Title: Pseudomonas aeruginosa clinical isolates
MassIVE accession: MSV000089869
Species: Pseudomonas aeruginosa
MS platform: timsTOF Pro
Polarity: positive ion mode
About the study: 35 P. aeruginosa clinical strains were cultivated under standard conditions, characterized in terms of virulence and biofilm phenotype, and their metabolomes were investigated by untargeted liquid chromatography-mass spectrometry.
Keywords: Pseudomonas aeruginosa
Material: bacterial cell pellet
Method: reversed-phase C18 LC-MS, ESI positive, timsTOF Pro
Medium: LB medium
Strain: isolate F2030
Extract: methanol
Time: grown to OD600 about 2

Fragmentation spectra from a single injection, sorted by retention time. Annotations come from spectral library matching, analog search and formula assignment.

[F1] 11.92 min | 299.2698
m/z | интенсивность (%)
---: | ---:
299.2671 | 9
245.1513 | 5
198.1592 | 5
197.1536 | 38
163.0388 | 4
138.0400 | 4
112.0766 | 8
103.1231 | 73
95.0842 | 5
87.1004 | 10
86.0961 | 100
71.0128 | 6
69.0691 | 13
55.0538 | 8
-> C17H35N2O2+; most likely C17H34N2O2 as [M+H]+. No structure assigned.
Candidates for C17H34N2O2 [M+H]+, with the chance of each: CCCCCCCCCC(=O)CC(=O)NCCCCCN (in silico): 0.18; none of these: 0.82

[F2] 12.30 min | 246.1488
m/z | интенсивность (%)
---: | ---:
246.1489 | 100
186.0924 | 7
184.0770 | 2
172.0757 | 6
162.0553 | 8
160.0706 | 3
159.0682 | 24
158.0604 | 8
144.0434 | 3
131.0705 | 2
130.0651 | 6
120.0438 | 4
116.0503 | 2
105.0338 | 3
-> C15H20NO2+; most likely C15H19NO2 as [M+H]+. No structure assigned. Likely class: Quinolines and derivatives.
Candidates for C15H19NO2 [M+H]+, with the chance of each: 2-hexyl-1-hydroxyquinolin-4-one, CCCCCCc1cc(=O)c2ccccc2n1O: 0.47; none of these: 0.53

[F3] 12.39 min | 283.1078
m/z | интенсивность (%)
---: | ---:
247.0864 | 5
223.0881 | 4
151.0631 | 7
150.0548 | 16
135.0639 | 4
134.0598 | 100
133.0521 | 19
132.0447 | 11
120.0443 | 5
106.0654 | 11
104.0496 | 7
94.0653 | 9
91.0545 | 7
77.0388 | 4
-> C16H15N2O3+; most likely C16H14N2O3 as [M+H]+. No structure assigned.
Candidates for C16H14N2O3 [M+H]+, with the chance of each: (2-acetylphenyl)-(2-acetylphenyl)imino-oxidoazanium, CC(=O)c1ccccc1N=[N+]([O-])c1ccccc1C(C)=O: 0.48; none of these: 0.52

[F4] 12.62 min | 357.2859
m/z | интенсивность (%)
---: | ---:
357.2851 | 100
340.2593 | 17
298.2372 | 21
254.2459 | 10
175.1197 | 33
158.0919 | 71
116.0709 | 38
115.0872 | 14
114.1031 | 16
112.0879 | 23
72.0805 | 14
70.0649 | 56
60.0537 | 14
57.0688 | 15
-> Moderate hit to Arg-C12:0, CCCCCCCCCCCC(=O)NC(CCCN=C(N)N)C(=O)O; C18H36N4O3 as [M+H]+. The formula is firmer than the structure. Branching and double-bond position are not determined by this spectrum.

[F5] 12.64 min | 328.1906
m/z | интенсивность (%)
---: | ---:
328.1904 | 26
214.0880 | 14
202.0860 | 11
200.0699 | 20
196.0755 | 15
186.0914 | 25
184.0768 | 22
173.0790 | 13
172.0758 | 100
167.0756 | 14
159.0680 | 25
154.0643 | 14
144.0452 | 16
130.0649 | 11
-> Ion formula C20H26NO3+; adduct and structure open.
